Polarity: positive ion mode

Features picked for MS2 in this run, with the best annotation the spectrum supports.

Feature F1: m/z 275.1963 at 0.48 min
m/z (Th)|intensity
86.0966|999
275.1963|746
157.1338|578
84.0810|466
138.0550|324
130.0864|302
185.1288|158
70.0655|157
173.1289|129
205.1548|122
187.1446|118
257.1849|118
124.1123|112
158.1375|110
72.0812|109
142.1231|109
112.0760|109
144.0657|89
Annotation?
Likely formula C13H26N2O4 ([M+H]+, ion C13H27N2O4+).
Peaks: 275.1963: C13H27N2O4+ precursor | 257.1849: C13H25N2O3+ (H2O lost) | 205.1548: C9H21N2O3+ (C4H6O lost) | 187.1446: C9H19N2O2+ (C4H8O2 lost) | 185.1288: C9H17N2O2+ (C4H10O2 lost) | 173.1289: C8H17N2O2+ (C5H10O2 lost) | 157.1338: C8H17N2O+ (C5H10O3 lost) | 144.0657: C6H10NO3+ (C7H17NO lost) | 142.1231: C8H16NO+ (C5H11NO3 lost) | 138.0550: C7H8NO2+ (C6H19NO2 lost) | 130.0864: C6H12NO2+ (C7H15NO2 lost) | 124.1123: C8H14N+ (C5H13NO4 lost) | 112.0760: C6H10NO+ (C7H17NO3 lost) | 86.0966: C5H12N+ (C8H15NO4 lost) | 84.0810: C5H10N+ (C8H17NO4 lost) | 72.0812: C4H10N+ | 70.0655: C4H8N+

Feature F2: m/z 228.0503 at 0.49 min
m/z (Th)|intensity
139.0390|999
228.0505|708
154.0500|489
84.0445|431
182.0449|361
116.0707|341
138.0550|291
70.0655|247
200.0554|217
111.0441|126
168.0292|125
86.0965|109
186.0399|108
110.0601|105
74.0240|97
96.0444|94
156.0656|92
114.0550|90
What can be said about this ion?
Tentative composition C9H10NO6+.
Peaks: 228.0505: C9H10NO6+ precursor | 200.0554: C8H10NO5+ (CO lost) | 186.0399: C7H8NO5+ (C2H2O lost) | 182.0449: C8H8NO4+ (CH2O2 lost) | 168.0292: C7H6NO4+ (C2H4O2 lost) | 156.0656: C7H10NO3+ (C2O3 lost) | 154.0500: C7H8NO3+ (C2H2O3 lost) | 139.0390: C7H7O3+ (C2H3NO3 lost) | 138.0550: C7H8NO2+ (C2H2O4 lost) | 114.0550: C5H8NO2+ (C4H2O4 lost) | 111.0441: C6H7O2+ (C3H3NO4 lost) | 110.0601: C6H8NO+ (C3H2O5 lost) | 96.0444: C5H6NO+ (C4H4O5 lost) | 84.0445: C4H6NO+ (C5H4O5 lost) | 74.0240: C2H4NO2+ (C7H6O4 lost)

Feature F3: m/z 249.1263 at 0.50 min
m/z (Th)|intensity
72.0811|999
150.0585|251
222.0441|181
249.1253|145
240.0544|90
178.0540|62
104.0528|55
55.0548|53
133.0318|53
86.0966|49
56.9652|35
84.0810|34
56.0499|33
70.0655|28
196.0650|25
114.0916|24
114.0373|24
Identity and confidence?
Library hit: CSCCC(NC(=O)C(N)C(C)C)C(=O)O; C10H20N2O3S; [M+H]+. (Carboxylic acids and derivatives).
Peaks: 249.1253: C10H21N2O3S+ precursor | 150.0585: C5H12NO2S+ from *NC(CCSC)C(=O)O | 133.0318: C5H9O2S+ from *C(CCSC)C(=O)O | 104.0528: C4H10NS+ (C6H11NO3 lost) | 86.0966: C5H12N+ (C5H9NO3S lost) | 84.0810: C5H10N+ (C5H11NO3S lost) | 72.0811: C4H10N+ valine immonium | 70.0655: C4H8N+ (C6H13NO3S lost) | 56.0499: C3H6N+ (C7H15NO3S lost) | 55.0548: C4H7+ (C6H14N2O3S lost)

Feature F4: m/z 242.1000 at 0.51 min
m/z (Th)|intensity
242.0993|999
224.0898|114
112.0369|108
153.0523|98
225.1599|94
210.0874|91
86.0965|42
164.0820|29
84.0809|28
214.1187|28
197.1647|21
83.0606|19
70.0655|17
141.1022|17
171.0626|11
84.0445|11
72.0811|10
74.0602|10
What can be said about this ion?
Likely formula C9H17NO5 ([M+Na]+, ion C9H17NNaO5+).
Chance of each structure for C9H17NO5 [M+Na]+: 27% pantothenic acid, CC(C)(CO)C(O)C(=O)NCCC(=O)O | 73% not listed
Peaks: 242.0993: C9H17NNaO5+ precursor | 224.0898: C9H15NNaO4+ (H2O lost) | 171.0626: C6H12NaO4+ (C3H5NO lost) | 153.0523: C6H10NaO3+ (C3H7NO2 lost) | 112.0369: C3H7NNaO2+ (C6H10O3 lost) | 86.0965: C5H12N+ (C4H5NaO5 lost) | 84.0809: C5H10N+ (C4H7NaO5 lost) | 84.0445: C4H6NO+ (C5H11NaO4 lost) | 74.0602: C3H8NO+ (C6H9NaO4 lost) | 72.0811: C4H10N+ (C5H7NaO5 lost) | 70.0655: C4H8N+ (C5H9NaO5 lost)

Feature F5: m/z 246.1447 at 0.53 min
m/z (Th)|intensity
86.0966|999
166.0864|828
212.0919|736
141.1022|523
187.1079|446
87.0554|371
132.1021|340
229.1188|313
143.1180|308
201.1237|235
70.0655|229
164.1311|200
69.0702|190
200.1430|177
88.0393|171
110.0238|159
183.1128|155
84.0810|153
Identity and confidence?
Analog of aspartylleucine (CC(C)CC(NC(=O)C(N)CC(=O)O)C(=O)O); mass difference -0.9840, +HN -O. That gives C10H19N3O4 ([M+H]+). Treat the relationship as a lead only.
Peaks: 229.1188: C10H17N2O4+ (NH3 lost) | 201.1237: C9H17N2O3+ (CH3NO lost) | 187.1079: C8H15N2O3+ (C2H5NO lost) | 183.1128: C9H15N2O2+ (CH5NO2 lost) | 166.0864: C9H12NO2+ (CH8N2O2 lost) | 143.1180: C7H15N2O+ (C3H5NO3 lost) | 141.1022: C7H13N2O+ (C3H7NO3 lost) | 132.1021: C6H14NO2+ (C4H6N2O2 lost) | 110.0238: C5H4NO2+ (C5H16N2O2 lost) | 88.0393: C3H6NO2+ (C7H14N2O2 lost) | 87.0554: C3H7N2O+ (C7H13NO3 lost) | 86.0966: C5H12N+ (C5H8N2O4 lost) | 84.0810: C5H10N+ (C5H10N2O4 lost) | 70.0655: C4H8N+ (C6H12N2O4 lost) | 69.0702: C5H9+ (C5H11N3O4 lost)

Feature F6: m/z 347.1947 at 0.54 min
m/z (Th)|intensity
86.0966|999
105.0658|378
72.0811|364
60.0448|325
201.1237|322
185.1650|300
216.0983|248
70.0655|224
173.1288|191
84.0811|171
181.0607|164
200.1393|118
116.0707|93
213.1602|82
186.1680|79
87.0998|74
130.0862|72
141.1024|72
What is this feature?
Likely formula C14H26N4O6 ([M+H]+, ion C14H27N4O6+).
Peaks: 216.0983: C8H14N3O4+ (C6H13NO2 lost) | 213.1602: C11H21N2O2+ (C3H6N2O4 lost) | 201.1237: C9H17N2O3+ (C5H10N2O3 lost) | 200.1393: C9H18N3O2+ (C5H9NO4 lost) | 185.1650: C10H21N2O+ (C4H6N2O5 lost) | 181.0607: C8H9N2O3+ (C6H18N2O3 lost) | 173.1288: C8H17N2O2+ (C6H10N2O4 lost) | 141.1024: C7H13N2O+ | 130.0862: C6H12NO2+ | 116.0707: C5H10NO2+ | 105.0658: C3H9N2O2+ | 86.0966: C5H12N+ | 84.0811: C5H10N+ | 72.0811: C4H10N+ | 70.0655: C4H8N+ | 60.0448: C2H6NO+

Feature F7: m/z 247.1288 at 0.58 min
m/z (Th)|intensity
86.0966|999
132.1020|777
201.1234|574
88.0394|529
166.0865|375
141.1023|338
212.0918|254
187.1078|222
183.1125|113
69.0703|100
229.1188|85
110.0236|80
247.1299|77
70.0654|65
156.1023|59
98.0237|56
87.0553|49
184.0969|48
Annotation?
C10H18N2O5, seen as [M+H]+. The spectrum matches aspartylleucine, CC(C)CC(NC(=O)C(N)CC(=O)O)C(=O)O (MSI level 2). Isomers are not excluded. (Organic acids and derivatives > Carboxylic acids and derivatives).
Peaks: 247.1299: C10H19N2O5+ precursor | 229.1188: C10H17N2O4+ (H2O lost) | 212.0918: C10H14NO4+ (H2O + NH3 lost) | 201.1234: C9H17N2O3+ (CH2O2 lost) | 187.1078: C8H15N2O3+ (C2H4O2 lost) | 184.0969: C9H14NO3+ (CH5NO2 lost) | 183.1125: C9H15N2O2+ (CH2O2 + H2O lost) | 166.0865: C9H12NO2+ (CH7NO3 lost) | 156.1023: C8H14NO2+ (C2H5NO3 lost) | 141.1023: C7H13N2O+ (C3H6O4 lost) | 132.1020: C6H14NO2+ (C4H5NO3 lost) | 110.0236: C5H4NO2+ (C5H15NO3 lost) | 98.0237: C4H4NO2+ (C6H15NO3 lost) | 88.0394: C3H6NO2+ (C7H13NO3 lost) | 87.0553: C3H7N2O+ (C7H12O4 lost) | 86.0966: C5H12N+ (C5H7NO5 lost) | 70.0654: C4H8N+ (C6H11NO5 lost) | 69.0703: C5H9+ (C5H10N2O5 lost)

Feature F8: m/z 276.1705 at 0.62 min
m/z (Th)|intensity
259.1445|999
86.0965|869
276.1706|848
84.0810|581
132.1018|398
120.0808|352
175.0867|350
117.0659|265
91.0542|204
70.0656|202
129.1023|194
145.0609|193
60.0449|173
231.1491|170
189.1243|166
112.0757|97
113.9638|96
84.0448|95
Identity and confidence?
The ion is C15H22N3O2+. Class: Carboxylic acids and derivatives.
Chance of each structure for C15H21N3O2 [M+H]+: 11% 3-(4-aminobutyl)-6-benzylpiperazine-2,5-dione, NCCCCC1NC(=O)C(Cc2ccccc2)NC1=O | 89% not listed
Peaks: 276.1706: C15H22N3O2+ precursor | 259.1445: C15H19N2O2+ (NH3 lost) | 231.1491: C14H19N2O+ (CH3NO lost) | 175.0867: C10H11N2O+ (C5H11NO lost) | 132.1018: C6H14NO2+ (C9H8N2 lost) | 129.1023: C6H13N2O+ (C9H9NO lost) | 120.0808: C8H10N+ (C7H12N2O2 lost) | 117.0659: C4H9N2O2+ (C11H13N lost) | 112.0757: C6H10NO+ (C9H12N2O lost) | 91.0542: C7H7+ (C8H15N3O2 lost) | 86.0965: C5H12N+ (C10H10N2O2 lost) | 84.0810: C5H10N+ (C10H12N2O2 lost) | 84.0448: C4H6NO+ (C11H16N2O lost) | 70.0656: C4H8N+ | 60.0449: C2H6NO+

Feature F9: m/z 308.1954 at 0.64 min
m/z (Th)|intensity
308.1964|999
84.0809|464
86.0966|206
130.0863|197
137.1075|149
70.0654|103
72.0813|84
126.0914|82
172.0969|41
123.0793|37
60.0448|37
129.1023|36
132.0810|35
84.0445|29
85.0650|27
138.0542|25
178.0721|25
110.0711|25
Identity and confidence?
The ion is C16H26N3O3+. Class: Carboxylic acids and derivatives.
Chance of each structure for C16H25N3O3 [M+H]+: 9% CC(=O)NC(CCCCn1c(C)nc2c1CCCC2)C(=O)O (in silico) | 4% CC(=O)NC(CCCCn1ccnc1C1CCCC1)C(=O)O (in silico) | 87% not listed
Peaks: 308.1964: C16H26N3O3+ precursor | 172.0969: C8H14NO3+ (C8H12N2 lost) | 138.0542: C7H8NO2+ (C9H18N2O lost) | 137.1075: C8H13N2+ (C8H13NO3 lost) | 132.0810: C9H10N+ (C7H16N2O3 lost) | 130.0863: C6H12NO2+ (C10H14N2O lost) | 129.1023: C6H13N2O+ (C10H13NO2 lost) | 126.0914: C7H12NO+ (C9H14N2O2 lost) | 110.0711: C5H8N3+ (C11H18O3 lost) | 86.0966: C5H12N+ | 85.0650: C5H9O+ | 84.0809: C5H10N+ | 84.0445: C4H6NO+ | 72.0813: C4H10N+ | 70.0654: C4H8N+ | 60.0448: C2H6NO+

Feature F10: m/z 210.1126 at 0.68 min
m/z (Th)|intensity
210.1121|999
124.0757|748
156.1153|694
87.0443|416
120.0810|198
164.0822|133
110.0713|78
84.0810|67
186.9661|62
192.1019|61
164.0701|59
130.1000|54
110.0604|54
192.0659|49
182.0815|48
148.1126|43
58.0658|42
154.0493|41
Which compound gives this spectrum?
The ion is C11H16NO3+.
Peaks: 210.1121: C11H16NO3+ precursor | 192.1019: C11H14NO2+ (H2O lost) | 182.0815: C9H12NO3+ (C2H4 lost) | 164.0701: C9H10NO2+ (C2H6O lost) | 154.0493: C7H8NO3+ (C4H8 lost) | 148.1126: C10H14N+ (CH2O3 lost) | 124.0757: C7H10NO+ (C4H6O2 lost) | 120.0810: C8H10N+ (C3H6O3 lost) | 110.0604: C6H8NO+ (C5H8O2 lost) | 87.0443: C4H7O2+ (C7H9NO lost) | 84.0810: C5H10N+ (C6H6O3 lost) | 58.0658: C3H8N+ (C8H8O3 lost)

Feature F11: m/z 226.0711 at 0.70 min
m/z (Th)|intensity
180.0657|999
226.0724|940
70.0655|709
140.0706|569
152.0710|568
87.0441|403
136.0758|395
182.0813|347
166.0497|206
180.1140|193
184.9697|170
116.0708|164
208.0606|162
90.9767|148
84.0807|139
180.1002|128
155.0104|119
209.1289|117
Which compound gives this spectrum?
Likely formula C10H11NO5 ([M+H]+, ion C10H12NO5+).
Peaks: 226.0724: C10H12NO5+ precursor | 208.0606: C10H10NO4+ (H2O lost) | 182.0813: C9H12NO3+ (CO2 lost) | 180.0657: C9H10NO3+ (CH2O2 lost) | 166.0497: C8H8NO3+ (C2H4O2 lost) | 152.0710: C8H10NO2+ (C2H2O3 lost) | 140.0706: C7H10NO2+ (C3H2O3 lost) | 136.0758: C8H10NO+ (C2H2O4 lost) | 87.0441: C4H7O2+ (C6H5NO3 lost) | 70.0655: C4H8N+ (C6H4O5 lost)

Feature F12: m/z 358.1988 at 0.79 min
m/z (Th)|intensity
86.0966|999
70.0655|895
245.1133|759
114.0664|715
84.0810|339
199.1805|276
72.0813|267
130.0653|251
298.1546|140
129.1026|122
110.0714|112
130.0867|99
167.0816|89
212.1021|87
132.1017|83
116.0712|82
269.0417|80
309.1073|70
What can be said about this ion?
Likely formula C16H27N3O6 ([M+H]+, ion C16H28N3O6+).
Peaks: 245.1133: C10H17N2O5+ (C6H11NO lost) | 199.1805: C11H23N2O+ (C5H5NO5 lost) | 167.0816: C8H11N2O2+ (C8H17NO4 lost) | 132.1017: C6H14NO2+ | 130.0867: C6H12NO2+ | 130.0653: C9H8N+ | 129.1026: C6H13N2O+ | 114.0664: C4H8N3O+ | 110.0714: C5H8N3+ | 86.0966: C5H12N+ | 84.0810: C5H10N+ | 72.0813: C4H10N+ | 70.0655: C4H8N+
